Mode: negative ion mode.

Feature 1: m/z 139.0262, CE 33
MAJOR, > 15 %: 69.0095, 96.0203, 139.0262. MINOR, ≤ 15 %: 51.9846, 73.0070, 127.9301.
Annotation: The ion is C4H3N4O2-. Retention time: 5.7 min.
Annotated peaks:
  139.0262: C4H3N4O2- precursor
  96.0203: C3H2N3O- loss of HNCO
  69.0095: C2HN2O- loss of C2H2N2O

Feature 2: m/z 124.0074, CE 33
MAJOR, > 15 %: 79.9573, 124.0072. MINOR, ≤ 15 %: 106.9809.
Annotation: [M-H]- of C2H7NO3S: Taurine, NCCS(=O)(=O)O. Class: Organic sulfonic acids and derivatives. Retention time: 5.7 min.
Structure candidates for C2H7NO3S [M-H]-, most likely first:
  97% Taurine, NCCS(=O)(=O)O
  3% not listed

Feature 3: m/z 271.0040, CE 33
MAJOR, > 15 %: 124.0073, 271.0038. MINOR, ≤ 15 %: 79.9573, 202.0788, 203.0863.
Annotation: The ion is C4H12N2NaO6S2-. Another ion of the same compound would help confirm this. Retention time: 5.8 min.
Annotated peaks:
  271.0038: C4H12N2NaO6S2- precursor
  124.0073: C2H6NO3S- loss of C2H6NNaO3S

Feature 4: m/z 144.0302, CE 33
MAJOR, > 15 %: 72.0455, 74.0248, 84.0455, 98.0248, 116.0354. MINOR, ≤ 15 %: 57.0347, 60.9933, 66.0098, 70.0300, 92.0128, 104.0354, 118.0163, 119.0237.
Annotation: The ion is C5H6NO4-. Retention time: 5.8 min.
Annotated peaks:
  116.0354: C4H6NO3- loss of CO
  98.0248: C4H4NO2- loss of CH2O2
  74.0248: C2H4NO2- loss of C3H2O2
  72.0455: C3H6NO- loss of C2O3
  70.0300: C3H4NO- loss of C2H2O3
  57.0347: C3H5O- loss of C2HNO3

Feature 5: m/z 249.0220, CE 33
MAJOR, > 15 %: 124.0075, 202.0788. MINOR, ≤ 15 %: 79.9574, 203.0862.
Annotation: The ion is C4H13N2O6S2-. Retention time: 5.8 min.
Annotated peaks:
  124.0075: C2H6NO3S- loss of C2H7NO3S

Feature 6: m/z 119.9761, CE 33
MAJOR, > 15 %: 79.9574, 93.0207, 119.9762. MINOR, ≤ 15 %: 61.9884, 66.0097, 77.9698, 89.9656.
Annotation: The ion is C2H2NO3S-. Retention time: 5.8 min.

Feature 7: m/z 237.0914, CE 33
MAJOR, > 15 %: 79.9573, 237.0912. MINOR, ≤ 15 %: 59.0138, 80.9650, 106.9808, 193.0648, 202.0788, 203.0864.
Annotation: The ion is C8H17N2O4S-. Class: Diazinanes. Retention time: 5.9 min.
Annotated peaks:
  237.0912: C8H17N2O4S- precursor
  106.9808: C2H3O3S- loss of C6H14N2O
  59.0138: C2H3O2- loss of C6H14N2O2S

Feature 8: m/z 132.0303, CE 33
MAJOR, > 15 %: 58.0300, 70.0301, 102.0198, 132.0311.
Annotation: The ion is C4H6NO4-. Class: Carboxylic acids and derivatives. Retention time: 5.9 min.
Annotated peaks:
  132.0311: C4H6NO4- precursor
  102.0198: C3H4NO3- loss of CH2O
  70.0301: C3H4NO- loss of CH2O3
  58.0300: C2H4NO- loss of C2H2O3

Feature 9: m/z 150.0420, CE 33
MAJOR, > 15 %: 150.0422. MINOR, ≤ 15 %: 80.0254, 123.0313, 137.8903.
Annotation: C5H4N5O-; most likely C5H5N5O as [M-H]-. No structure assigned. Retention time: 6.1 min.
Annotated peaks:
  150.0422: C5H4N5O- precursor
  123.0313: C4H3N4O- loss of HCN
  80.0254: C3H2N3- loss of C2H2N2O
Structure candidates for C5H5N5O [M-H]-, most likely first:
  30% 8-Oxo-adenine, Nc1ncnc2nc(O)[nH]c12
  6% guanine, Nc1nc(O)c2[nH]cnc2n1
  64% not listed

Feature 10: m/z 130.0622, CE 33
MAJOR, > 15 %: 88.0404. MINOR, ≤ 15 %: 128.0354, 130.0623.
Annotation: C4H8N3O2-; most likely C4H9N3O2 as [M-H]-. No structure assigned. Class: Carboxylic acids and derivatives. Retention time: 6.4 min.
Annotated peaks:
  130.0623: C4H8N3O2- precursor
  88.0404: C3H6NO2- loss of CH2N2
Structure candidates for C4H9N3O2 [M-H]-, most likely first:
  22% Creatine, CN(CC(=O)O)C(=N)N
  9% 2-carbamimidamidopropanoic acid, CC(NC(=N)N)C(=O)O
  69% not listed

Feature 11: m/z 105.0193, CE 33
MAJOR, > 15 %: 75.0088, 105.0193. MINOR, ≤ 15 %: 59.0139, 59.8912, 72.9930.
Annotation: The ion is C3H5O4-. Retention time: 6.4 min.
Annotated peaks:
  105.0193: C3H5O4- precursor
  75.0088: C2H3O3- loss of CH2O
  72.9930: C2HO3- loss of CH4O
  59.0139: C2H3O2- loss of CH2O2

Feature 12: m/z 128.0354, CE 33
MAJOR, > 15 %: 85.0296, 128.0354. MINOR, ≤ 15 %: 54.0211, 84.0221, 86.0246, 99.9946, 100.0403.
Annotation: The ion is C5H6NO3-. Retention time: 6.4 min.
Annotated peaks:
  128.0354: C5H6NO3- precursor
  100.0403: C4H6NO2- loss of CO
  86.0246: C3H4NO2- loss of C2H2O
  85.0296: C4H5O2- loss of HNCO

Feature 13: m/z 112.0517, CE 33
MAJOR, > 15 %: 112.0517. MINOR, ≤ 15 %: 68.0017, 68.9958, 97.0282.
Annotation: C4H6N3O-; most likely C4H7N3O as [M-H]-. No structure assigned. Retention time: 6.4 min.
Annotated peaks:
  112.0517: C4H6N3O- precursor
  97.0282: C3H3N3O-•
  68.0017: C2N2O-•

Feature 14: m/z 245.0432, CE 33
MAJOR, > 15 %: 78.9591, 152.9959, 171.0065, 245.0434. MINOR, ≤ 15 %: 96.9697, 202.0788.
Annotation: The ion is C6H14O8P-. Retention time: 6.4 min.
Annotated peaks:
  245.0434: C6H14O8P- precursor
  171.0065: C3H8O6P- loss of C3H6O2
  152.9959: C3H6O5P- loss of C3H8O3
  96.9697: H2O4P- loss of C6H12O4
  78.9591: O3P- loss of C6H14O5

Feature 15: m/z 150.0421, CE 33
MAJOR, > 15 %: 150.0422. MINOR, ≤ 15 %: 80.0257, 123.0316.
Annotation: C5H4N5O-; most likely C5H5N5O as [M-H]-. No structure assigned. Retention time: 6.6 min.
Annotated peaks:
  150.0422: C5H4N5O- precursor
  123.0316: C4H3N4O- loss of HCN
  80.0257: C3H2N3- loss of C2H2N2O
Structure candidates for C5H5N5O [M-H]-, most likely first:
  16% 8-Oxo-adenine, Nc1ncnc2nc(O)[nH]c12
  9% 6-aminopurin-6-ol, NC1(O)N=CN=C2N=CN=C21
  3% N-(5-amino-1H-imidazol-4-yl)-1-cyanoformamide, N#CC(=O)Nc1nc[nH]c1N
  72% not listed

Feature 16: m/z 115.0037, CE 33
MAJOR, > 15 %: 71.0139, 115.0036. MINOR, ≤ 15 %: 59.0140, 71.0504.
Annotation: The ion is C4H3O4-. Retention time: 6.7 min.
Annotated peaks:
  115.0036: C4H3O4- precursor
  71.0139: C3H3O2- loss of CO2
  59.0140: C2H3O2- loss of C2O2

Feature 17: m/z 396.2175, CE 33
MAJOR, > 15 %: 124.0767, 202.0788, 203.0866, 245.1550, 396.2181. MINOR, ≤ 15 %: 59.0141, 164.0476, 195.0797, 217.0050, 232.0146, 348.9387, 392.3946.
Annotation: C24H30NO4- fits the precursor and fragments; [M-H]- of C24H31NO4. Structure not assigned. Retention time: 6.7 min.
Annotated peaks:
  396.2181: C24H30NO4- precursor
  245.1550: C16H21O2- loss of C8H9NO2
  124.0767: C7H10NO-

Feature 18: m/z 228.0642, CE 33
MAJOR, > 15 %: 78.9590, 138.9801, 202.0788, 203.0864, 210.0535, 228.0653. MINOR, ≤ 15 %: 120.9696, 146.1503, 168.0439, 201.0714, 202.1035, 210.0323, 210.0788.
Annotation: C6H15NO6P-; most likely C6H16NO6P as [M-H]-. No structure assigned. Class: Organic phosphoric acids and derivatives. Retention time: 6.8 min.
Annotated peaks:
  228.0653: C6H15NO6P- precursor
  210.0535: C6H13NO5P- loss of H2O
  168.0439: C4H11NO4P- loss of C2H4O2
  138.9801: C2H4O5P- loss of C4H11NO
  78.9590: O3P- loss of C6H15NO3

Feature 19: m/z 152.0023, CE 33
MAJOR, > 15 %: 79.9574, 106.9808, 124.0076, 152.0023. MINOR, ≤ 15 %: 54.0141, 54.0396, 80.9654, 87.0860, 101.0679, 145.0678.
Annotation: C3H6NO4S-; most likely C3H7NO4S as [M-H]-. No structure assigned. Retention time: 6.8 min.
Annotated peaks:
  152.0023: C3H6NO4S- precursor
  124.0076: C2H6NO3S- loss of CO
  106.9808: C2H3O3S- loss of CH3NO
  80.9654: HO3S- loss of C3H5NO
Structure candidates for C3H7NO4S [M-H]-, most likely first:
  19% 2-formamidoethanesulfonic acid, O=CNCCS(=O)(=O)O (in silico)
  81% not listed

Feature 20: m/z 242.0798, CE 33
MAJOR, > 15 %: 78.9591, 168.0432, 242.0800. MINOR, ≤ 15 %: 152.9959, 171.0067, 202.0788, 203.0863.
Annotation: The ion is C7H17NO6P-. Retention time: 6.8 min.
Annotated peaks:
  242.0800: C7H17NO6P- precursor
  168.0432: C4H11NO4P- loss of C3H6O2
  152.9959: C3H6O5P- loss of C4H11NO
  78.9591: O3P- loss of C7H17NO3

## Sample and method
Mass spectrometer: Thermo Orbitrap Exploris 120
Run type: pooled QC
This injection: material: Colon; chromatography: HILIC; ACQUITY UPLC BEH Amide (150 x 2.1 mm, 1.7 μm)
Title: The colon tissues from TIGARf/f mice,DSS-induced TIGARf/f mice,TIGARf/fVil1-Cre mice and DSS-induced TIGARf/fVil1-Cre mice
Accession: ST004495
